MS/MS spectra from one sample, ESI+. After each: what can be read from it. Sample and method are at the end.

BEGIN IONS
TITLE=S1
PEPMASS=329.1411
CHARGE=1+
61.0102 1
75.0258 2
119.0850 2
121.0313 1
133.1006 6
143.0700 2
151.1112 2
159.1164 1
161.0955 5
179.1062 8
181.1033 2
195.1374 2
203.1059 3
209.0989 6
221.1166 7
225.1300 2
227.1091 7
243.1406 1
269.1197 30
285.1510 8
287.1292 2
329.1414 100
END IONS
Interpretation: The ion is best explained as C16H25O5S+. RT 0.7 min.

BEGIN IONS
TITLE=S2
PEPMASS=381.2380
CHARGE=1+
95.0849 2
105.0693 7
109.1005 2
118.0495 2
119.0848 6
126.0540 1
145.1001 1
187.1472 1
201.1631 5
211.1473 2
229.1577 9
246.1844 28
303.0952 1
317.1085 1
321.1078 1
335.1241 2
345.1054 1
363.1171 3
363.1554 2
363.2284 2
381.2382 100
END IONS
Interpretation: C20H33N2O5+ fits the precursor and fragments; [M+H]+ of C20H32N2O5. Structure not assigned. RT 0.7 min.

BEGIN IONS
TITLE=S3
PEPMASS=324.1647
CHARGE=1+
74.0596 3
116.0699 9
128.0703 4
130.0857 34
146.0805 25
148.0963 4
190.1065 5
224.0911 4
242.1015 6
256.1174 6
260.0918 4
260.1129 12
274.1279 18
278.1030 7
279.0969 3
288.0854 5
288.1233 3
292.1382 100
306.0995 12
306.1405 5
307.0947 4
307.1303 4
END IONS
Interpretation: Likely formula C13H25NO8 ([M+H]+, ion C13H26NO8+). Class: Organooxygen compounds. RT 1.3 min.

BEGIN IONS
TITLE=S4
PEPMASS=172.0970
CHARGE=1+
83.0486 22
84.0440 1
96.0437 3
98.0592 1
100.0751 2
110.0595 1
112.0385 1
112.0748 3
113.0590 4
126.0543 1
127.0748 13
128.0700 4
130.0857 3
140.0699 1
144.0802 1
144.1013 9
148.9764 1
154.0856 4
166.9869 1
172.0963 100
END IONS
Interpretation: Best ion formula, uncertain: C8H14NO3+. RT 1.6 min.

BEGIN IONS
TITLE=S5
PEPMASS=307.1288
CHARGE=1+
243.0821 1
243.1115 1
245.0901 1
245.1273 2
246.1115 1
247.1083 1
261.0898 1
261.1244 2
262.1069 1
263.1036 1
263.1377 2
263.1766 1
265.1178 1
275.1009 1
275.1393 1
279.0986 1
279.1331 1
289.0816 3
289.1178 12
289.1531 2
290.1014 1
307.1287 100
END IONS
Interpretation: Ion formula C15H19N2O5+; adduct and structure open. RT 1.6 min.

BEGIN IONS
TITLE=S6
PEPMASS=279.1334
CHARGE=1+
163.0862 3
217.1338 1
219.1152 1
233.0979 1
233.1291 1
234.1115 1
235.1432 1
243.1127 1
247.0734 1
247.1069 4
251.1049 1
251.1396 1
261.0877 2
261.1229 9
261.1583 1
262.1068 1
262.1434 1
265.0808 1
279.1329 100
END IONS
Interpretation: Ion formula C14H19N2O4+; adduct and structure open. RT 2.4 min.

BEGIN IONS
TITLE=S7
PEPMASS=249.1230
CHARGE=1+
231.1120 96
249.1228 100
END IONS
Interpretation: Ion formula C13H17N2O3+; adduct and structure open. RT 2.6 min.

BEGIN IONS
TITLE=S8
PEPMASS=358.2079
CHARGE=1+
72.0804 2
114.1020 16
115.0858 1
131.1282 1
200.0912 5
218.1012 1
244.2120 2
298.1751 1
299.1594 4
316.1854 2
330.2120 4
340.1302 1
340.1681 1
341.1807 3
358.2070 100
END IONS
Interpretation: [M+H]+ of 3-[[(2S)-1-(4-carbamimidamidobutylamino)-4-methyl-1-oxopentan-2-yl]carbamoyl]oxirane-2-carboxylic acid (C15H27N5O5); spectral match. CC(C)CC(NC(=O)C1OC1C(=O)O)C(=O)NCCCCN=C(N)N Regioisomers cannot be ruled out by MS2. (Organoheterocyclic compounds / Epoxides). RT 2.7 min.

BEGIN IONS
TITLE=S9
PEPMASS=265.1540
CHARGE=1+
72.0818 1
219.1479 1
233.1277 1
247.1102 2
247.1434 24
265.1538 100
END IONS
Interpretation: Ion formula C14H21N2O3+; adduct and structure open. RT 2.8 min.

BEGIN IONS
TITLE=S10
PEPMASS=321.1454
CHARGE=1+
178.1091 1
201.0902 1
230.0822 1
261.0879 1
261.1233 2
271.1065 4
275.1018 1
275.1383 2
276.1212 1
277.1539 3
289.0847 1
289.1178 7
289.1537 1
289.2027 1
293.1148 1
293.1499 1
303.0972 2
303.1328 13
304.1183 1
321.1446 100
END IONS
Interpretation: Ion formula C16H21N2O5+; adduct and structure open. RT 3.1 min.

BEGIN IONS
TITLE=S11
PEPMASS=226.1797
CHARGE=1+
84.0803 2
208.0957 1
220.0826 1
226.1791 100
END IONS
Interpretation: Likely formula C13H23NO2 ([M+H]+, ion C13H24NO2+). RT 3.4 min.

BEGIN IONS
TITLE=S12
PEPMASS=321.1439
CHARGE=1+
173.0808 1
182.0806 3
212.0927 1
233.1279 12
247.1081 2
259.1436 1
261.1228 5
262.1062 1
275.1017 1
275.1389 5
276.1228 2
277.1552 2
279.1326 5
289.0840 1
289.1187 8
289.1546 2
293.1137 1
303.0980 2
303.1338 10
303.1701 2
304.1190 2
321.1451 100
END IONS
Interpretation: Ion formula C16H21N2O5+; adduct and structure open. RT 3.4 min.

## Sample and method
Source given for the study: environmental samples
Acquired on: LTQ Orbitrap Elite
Preparation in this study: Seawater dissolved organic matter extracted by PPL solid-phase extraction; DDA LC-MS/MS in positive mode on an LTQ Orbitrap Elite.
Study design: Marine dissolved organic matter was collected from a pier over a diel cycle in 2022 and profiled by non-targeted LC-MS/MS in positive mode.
Sample: method: positive mode DDA LC-MS/MS, LTQ Orbitrap Elite; setting: coastal pier, diel sampling; material: seawater dissolved organic matter; extract: PPL solid-phase extraction
Title: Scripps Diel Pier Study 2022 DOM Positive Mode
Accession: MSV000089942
